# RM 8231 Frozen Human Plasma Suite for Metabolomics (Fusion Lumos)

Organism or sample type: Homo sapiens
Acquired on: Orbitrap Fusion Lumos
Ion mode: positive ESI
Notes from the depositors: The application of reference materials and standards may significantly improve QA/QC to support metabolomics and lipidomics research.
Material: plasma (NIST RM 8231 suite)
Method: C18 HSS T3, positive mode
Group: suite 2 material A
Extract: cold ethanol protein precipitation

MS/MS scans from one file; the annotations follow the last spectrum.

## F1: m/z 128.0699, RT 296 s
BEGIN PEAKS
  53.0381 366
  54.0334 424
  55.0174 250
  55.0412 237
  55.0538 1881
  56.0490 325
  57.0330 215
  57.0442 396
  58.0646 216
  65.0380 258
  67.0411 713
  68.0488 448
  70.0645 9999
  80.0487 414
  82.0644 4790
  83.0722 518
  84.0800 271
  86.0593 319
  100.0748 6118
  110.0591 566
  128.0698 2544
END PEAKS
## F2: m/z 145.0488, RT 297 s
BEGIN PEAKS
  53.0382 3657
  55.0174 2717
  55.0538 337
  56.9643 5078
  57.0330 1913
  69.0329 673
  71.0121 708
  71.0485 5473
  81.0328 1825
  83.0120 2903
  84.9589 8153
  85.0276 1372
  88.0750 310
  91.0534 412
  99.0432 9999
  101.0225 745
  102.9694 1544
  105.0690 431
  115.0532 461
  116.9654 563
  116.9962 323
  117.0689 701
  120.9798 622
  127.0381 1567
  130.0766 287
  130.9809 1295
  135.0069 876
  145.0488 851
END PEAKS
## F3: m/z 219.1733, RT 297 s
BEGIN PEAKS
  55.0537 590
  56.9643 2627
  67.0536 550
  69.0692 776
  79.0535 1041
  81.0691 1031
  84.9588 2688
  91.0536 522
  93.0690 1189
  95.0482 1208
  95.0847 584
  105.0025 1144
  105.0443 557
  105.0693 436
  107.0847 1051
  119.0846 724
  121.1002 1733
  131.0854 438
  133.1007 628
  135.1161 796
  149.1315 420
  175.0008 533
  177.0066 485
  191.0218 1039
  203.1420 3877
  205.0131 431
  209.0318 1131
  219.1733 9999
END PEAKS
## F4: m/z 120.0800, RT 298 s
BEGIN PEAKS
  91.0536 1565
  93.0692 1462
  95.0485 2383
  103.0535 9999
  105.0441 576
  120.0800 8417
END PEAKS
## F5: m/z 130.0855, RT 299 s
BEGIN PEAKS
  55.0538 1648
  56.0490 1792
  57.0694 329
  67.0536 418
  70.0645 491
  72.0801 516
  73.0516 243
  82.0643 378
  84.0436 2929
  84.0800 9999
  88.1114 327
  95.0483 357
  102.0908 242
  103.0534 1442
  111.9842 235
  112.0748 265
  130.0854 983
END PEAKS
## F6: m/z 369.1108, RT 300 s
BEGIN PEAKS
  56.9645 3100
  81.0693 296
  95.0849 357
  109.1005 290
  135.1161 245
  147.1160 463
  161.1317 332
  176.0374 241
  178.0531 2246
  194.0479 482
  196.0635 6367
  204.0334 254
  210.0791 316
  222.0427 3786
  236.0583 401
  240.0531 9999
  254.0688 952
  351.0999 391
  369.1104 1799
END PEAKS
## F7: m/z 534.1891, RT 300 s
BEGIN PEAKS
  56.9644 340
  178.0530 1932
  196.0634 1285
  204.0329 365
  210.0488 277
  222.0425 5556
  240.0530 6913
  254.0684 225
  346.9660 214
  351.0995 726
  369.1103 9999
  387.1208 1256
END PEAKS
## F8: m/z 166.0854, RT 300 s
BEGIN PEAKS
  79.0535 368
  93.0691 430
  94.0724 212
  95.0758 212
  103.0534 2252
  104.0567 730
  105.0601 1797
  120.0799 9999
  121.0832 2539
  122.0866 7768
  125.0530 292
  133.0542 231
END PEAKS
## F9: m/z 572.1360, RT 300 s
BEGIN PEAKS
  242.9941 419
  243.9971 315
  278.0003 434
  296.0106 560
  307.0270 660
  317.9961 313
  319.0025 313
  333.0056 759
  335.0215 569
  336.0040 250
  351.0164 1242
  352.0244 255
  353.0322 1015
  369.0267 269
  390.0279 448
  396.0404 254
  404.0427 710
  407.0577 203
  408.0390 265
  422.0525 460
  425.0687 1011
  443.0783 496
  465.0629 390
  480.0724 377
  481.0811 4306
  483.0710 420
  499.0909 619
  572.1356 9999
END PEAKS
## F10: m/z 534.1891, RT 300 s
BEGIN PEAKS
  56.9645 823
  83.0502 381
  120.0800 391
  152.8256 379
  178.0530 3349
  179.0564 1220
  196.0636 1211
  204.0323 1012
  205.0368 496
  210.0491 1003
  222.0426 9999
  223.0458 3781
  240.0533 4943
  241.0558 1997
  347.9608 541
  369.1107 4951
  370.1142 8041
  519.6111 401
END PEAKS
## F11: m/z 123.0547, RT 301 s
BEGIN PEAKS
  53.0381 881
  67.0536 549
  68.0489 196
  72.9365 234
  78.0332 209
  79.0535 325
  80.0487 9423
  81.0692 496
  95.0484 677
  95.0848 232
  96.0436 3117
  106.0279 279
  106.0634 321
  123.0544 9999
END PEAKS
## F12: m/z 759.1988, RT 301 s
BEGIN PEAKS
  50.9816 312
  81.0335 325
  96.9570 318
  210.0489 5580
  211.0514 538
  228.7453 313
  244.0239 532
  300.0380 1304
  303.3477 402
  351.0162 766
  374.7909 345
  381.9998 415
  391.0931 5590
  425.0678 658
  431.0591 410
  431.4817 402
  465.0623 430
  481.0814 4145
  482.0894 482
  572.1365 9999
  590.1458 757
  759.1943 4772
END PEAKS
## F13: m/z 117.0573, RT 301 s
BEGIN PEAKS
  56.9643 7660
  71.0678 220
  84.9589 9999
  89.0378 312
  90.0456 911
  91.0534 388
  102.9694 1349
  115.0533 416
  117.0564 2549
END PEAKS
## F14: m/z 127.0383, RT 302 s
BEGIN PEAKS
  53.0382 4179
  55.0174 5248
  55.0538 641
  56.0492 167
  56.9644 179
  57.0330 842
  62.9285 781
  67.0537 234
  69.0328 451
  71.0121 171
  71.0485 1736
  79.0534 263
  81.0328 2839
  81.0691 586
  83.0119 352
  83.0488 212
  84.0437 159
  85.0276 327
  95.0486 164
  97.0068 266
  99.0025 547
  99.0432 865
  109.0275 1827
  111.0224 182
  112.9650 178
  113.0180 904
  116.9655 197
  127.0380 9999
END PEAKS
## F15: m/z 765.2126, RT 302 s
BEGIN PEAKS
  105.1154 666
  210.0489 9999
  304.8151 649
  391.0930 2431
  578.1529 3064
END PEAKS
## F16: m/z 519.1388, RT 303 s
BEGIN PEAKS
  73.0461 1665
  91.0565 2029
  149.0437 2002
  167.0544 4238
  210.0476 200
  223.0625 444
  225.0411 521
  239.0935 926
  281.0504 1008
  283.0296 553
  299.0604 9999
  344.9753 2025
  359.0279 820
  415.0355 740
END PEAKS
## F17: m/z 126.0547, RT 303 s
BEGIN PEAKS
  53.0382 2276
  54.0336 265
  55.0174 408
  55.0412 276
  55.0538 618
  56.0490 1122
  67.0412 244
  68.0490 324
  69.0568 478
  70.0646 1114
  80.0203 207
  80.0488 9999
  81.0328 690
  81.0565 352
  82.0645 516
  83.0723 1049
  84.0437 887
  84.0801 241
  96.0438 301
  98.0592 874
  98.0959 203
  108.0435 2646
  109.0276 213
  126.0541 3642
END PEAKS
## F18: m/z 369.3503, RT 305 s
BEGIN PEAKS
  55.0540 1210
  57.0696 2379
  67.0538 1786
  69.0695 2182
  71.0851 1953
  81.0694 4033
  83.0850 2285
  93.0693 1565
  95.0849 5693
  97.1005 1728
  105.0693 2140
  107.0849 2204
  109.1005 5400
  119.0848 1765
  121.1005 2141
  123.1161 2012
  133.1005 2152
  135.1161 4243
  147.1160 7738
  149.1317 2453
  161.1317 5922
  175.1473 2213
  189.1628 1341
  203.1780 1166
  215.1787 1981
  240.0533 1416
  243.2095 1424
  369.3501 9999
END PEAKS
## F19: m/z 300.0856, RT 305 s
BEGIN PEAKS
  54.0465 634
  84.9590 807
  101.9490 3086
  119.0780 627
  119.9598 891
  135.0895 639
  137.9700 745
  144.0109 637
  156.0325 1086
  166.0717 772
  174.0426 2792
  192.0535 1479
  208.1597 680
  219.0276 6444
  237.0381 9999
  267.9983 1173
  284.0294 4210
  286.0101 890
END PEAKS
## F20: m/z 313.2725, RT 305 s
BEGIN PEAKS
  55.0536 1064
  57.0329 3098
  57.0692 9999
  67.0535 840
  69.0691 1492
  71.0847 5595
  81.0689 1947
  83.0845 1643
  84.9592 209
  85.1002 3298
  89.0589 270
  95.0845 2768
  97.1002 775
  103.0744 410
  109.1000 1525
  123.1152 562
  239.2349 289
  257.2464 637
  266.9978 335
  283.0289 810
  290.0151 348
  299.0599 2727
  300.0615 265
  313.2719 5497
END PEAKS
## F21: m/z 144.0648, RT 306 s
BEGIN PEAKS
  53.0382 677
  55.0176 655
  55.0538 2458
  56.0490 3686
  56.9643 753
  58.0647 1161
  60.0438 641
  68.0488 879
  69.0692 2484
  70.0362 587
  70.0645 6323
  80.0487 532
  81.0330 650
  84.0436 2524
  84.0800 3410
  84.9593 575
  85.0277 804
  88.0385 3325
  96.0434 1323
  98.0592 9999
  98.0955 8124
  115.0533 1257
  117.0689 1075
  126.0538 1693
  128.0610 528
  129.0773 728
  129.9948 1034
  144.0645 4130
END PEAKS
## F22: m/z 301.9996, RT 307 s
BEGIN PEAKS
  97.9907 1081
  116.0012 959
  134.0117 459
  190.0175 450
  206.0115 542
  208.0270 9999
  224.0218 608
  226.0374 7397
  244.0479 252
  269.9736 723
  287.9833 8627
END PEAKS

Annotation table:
F1 (128.0699): Ion formula C6H10NO2+; adduct and structure open.
Peak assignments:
- 54.0334 C3H4N+ (C3H6O2 lost)
- 55.0538 C4H7+ (C2H3NO2 lost)
- 68.0488 C4H6N+ (C2H4O2 lost)
- 70.0645 C4H8N+ (C2H2O2 lost)
- 80.0487 C5H6N+ (CH4O2 lost)
- 82.0644 C5H8N+ (CH2O2 lost)
- 100.0748 C5H10NO+ (CO lost)
- 110.0591 C6H8NO+ (H2O lost)
- 128.0698 C6H10NO2+ precursor
F2 (145.0488): Ion formula C6H9O4+; adduct and structure open.
Peak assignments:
- 53.0382 C4H5+ (C2H4O4 lost)
- 55.0174 C3H3O+ (C3H6O3 lost)
- 57.0330 C3H5O+ (C3H4O3 lost)
- 69.0329 C4H5O+ (C2H4O3 lost)
- 71.0121 C3H3O2+ (C3H6O2 lost)
- 71.0485 C4H7O+ (C2H2O3 lost)
- 81.0328 C5H5O+ (CH2O2 + H2O lost)
- 83.0120 C4H3O2+ (C2H6O2 lost)
- 85.0276 C4H5O2+ (C2H4O2 lost)
- 99.0432 C5H7O2+ (CH2O2 lost)
- 101.0225 C4H5O3+ (C2H4O lost)
- 127.0381 C6H7O3+ (H2O lost)
- 145.0488 C6H9O4+ precursor
F3 (219.1733): Ion formula C15H23O+; adduct and structure open.
Chance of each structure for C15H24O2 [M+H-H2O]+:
- 3,5-Di-tert-butyl-4-hydroxybenzyl alcohol, CC(C)(C)c1cc(CO)cc(C(C)(C)C)c1O, p=28%
- not listed, p=72%
Peak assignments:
- 55.0537 C4H7+
- 67.0536 C5H7+
- 69.0692 C5H9+
- 79.0535 C6H7+
- 81.0691 C6H9+
- 91.0536 C7H7+
- 93.0690 C7H9+
- 95.0482 C6H7O+
- 95.0847 C7H11+
- 105.0693 C8H9+
- 107.0847 C8H11+
- 119.0846 C9H11+
- 121.1002 C9H13+ (C6H10O lost)
- 131.0854 C10H11+ (C5H12O lost)
- 133.1007 C10H13+ (C5H10O lost)
- 135.1161 C10H15+ (C5H8O lost)
- 149.1315 C11H17+ (C4H6O lost)
- 203.1420 C14H19O+ (CH4 lost)
- 219.1733 C15H23O+ precursor
F4 (120.0800): Ion formula C8H10N+; adduct and structure open. May be an in-source fragment.
Peak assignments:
- 91.0536 C7H7+ (CH3N lost)
- 93.0692 C7H9+ (HCN lost)
- 103.0535 C8H7+ (NH3 lost)
- 120.0800 C8H10N+ precursor
F5 (130.0855): Ion formula C6H12NO2+; adduct and structure open.
Peak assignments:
- 55.0538 C4H7+ (C2H5NO2 lost)
- 56.0490 C3H6N+ (C3H6O2 lost)
- 67.0536 C5H7+ (CH5NO2 lost)
- 70.0645 C4H8N+ (C2H4O2 lost)
- 72.0801 C4H10N+ (C2H2O2 lost)
- 84.0436 C4H6NO+ (C2H6O lost)
- 84.0800 C5H10N+ (CH2O2 lost)
- 130.0854 C6H12NO2+ precursor
F6 (369.1108): Unassigned.
F7 (534.1891): Not annotated.
F8 (166.0854): Best structure, with high confidence: Phenylalanine, NC(Cc1ccccc1)C(=O)O (C9H11NO2, [M+H]+).
Chance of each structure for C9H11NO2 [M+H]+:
- Phenylalanine, NC(Cc1ccccc1)C(=O)O, p=90%
- not listed, p=10%
Peak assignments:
- 93.0691 C7H9+ (piece *Cc1ccccc1)
- 103.0534 C8H7+ (CH5NO2 lost)
- 120.0799 C8H10N+ phenylalanine immonium
F9 (572.1360): Unassigned.
F10 (534.1891): Unknown.
F11 (123.0547): Neutral formula C6H6N2O ([M+H]+); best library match Nicotinamide, SMILES NC(=O)c1cccnc1. The isomer Isonicotinamide (NC(=O)c1ccncc1) fits about as well. Belongs to Organoheterocyclic compounds > Pyridines and derivatives.
Peak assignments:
- 53.0381 C4H5+ (C2H2N2O lost)
- 68.0489 C4H6N+ (C2HNO lost)
- 78.0332 C5H4N+ (CH3NO lost)
- 80.0487 C5H6N+ (HNCO lost)
- 96.0436 C5H6NO+ (HCN lost)
- 106.0279 C6H4NO+ (NH3 lost)
- 123.0544 C6H7N2O+ precursor
F12 (759.1988): Unassigned.
F13 (117.0573): No annotation.
F14 (127.0383): Ion formula C6H7O3+; adduct and structure open.
Peak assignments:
- 53.0382 C4H5+ (C2H2O3 lost)
- 55.0174 C3H3O+ (C3H4O2 lost)
- 55.0538 C4H7+ (C2O3 lost)
- 57.0330 C3H5O+ (C3H2O2 lost)
- 69.0328 C4H5O+ (C2H2O2 lost)
- 71.0485 C4H7O+ (C2O2 lost)
- 81.0328 C5H5O+ (CH2O2 lost)
- 83.0119 C4H3O2+ (C2H4O lost)
- 83.0488 C5H7O+ (CO2 lost)
- 85.0276 C4H5O2+ (C2H2O lost)
- 99.0432 C5H7O2+ (CO lost)
- 109.0275 C6H5O2+ (H2O lost)
- 127.0380 C6H7O3+ precursor
F15 (765.2126): Unknown.
F16 (519.1388): No annotation.
F17 (126.0547): Ion formula C6H8NO2+; adduct and structure open. Possibly an in-source product of F21.
Peak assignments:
- 53.0382 C4H5+ (C2H3NO2 lost)
- 55.0174 C3H3O+ (C3H5NO lost)
- 55.0538 C4H7+ (C2HNO2 lost)
- 56.0490 C3H6N+ (C3H2O2 lost)
- 70.0646 C4H8N+ (C2O2 lost)
- 80.0488 C5H6N+ (CH2O2 lost)
- 81.0328 C5H5O+ (CH3NO lost)
- 82.0645 C5H8N+ (CO2 lost)
- 84.0437 C4H6NO+ (C2H2O lost)
- 98.0592 C5H8NO+ (CO lost)
- 108.0435 C6H6NO+ (H2O lost)
- 126.0541 C6H8NO2+ precursor
F18 (369.3503): Ion formula C27H45+; adduct and structure open. Class: Steroids and steroid derivatives.
Peak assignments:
- 55.0540 C4H7+
- 57.0696 C4H9+
- 67.0538 C5H7+
- 69.0695 C5H9+
- 71.0851 C5H11+
- 81.0694 C6H9+
- 83.0850 C6H11+
- 93.0693 C7H9+
- 95.0849 C7H11+
- 97.1005 C7H13+
- 105.0693 C8H9+
- 107.0849 C8H11+
- 109.1005 C8H13+
- 119.0848 C9H11+
- 121.1005 C9H13+
- 123.1161 C9H15+
- 133.1005 C10H13+
- 135.1161 C10H15+
- 147.1160 C11H15+
- 149.1317 C11H17+
- 161.1317 C12H17+
- 175.1473 C13H19+
- 189.1628 C14H21+
- 203.1780 C15H23+
- 215.1787 C16H23+
- 243.2095 C18H27+
- 369.3501 C27H45+ precursor
F19 (300.0856): Unknown.
F20 (313.2725): [M+H-H2O]+ of MG 16:0, C19H38O4.
Peak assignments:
- 55.0536 C4H7+
- 57.0329 C3H5O+
- 57.0692 C4H9+
- 67.0535 C5H7+
- 69.0691 C5H9+
- 71.0847 C5H11+
- 81.0689 C6H9+
- 83.0845 C6H11+
- 85.1002 C6H13+
- 95.0845 C7H11+
- 97.1002 C7H13+
- 103.0744 C5H11O2+
- 109.1000 C8H13+
- 123.1152 C9H15+
- 257.2464 C16H33O2+ (C3H4O lost)
- 313.2719 C19H37O3+ precursor
F21 (144.0648): Ion formula C6H10NO3+; adduct and structure open.
Peak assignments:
- 53.0382 C4H5+ (C2H5NO3 lost)
- 55.0176 C3H3O+ (C3H7NO2 lost)
- 55.0538 C4H7+ (C2H3NO3 lost)
- 56.0490 C3H6N+ (C3H4O3 lost)
- 58.0647 C3H8N+ (C3H2O3 lost)
- 60.0438 C2H6NO+ (C4H4O2 lost)
- 68.0488 C4H6N+ (C2H4O3 lost)
- 69.0692 C5H9+ (CHNO3 lost)
- 70.0645 C4H8N+ (C2H2O3 lost)
- 80.0487 C5H6N+ (CH2O2 + H2O lost)
- 81.0330 C5H5O+ (CH5NO2 lost)
- 84.0436 C4H6NO+ (C2H4O2 lost)
- 85.0277 C4H5O2+ (C2H5NO lost)
- 88.0385 C3H6NO2+ (C3H4O lost)
- 96.0434 C5H6NO+ (CH4O2 lost)
- 98.0592 C5H8NO+ (CH2O2 lost)
- 126.0538 C6H8NO2+ (H2O lost)
- 144.0645 C6H10NO3+ precursor
F22 (301.9996): Unknown.
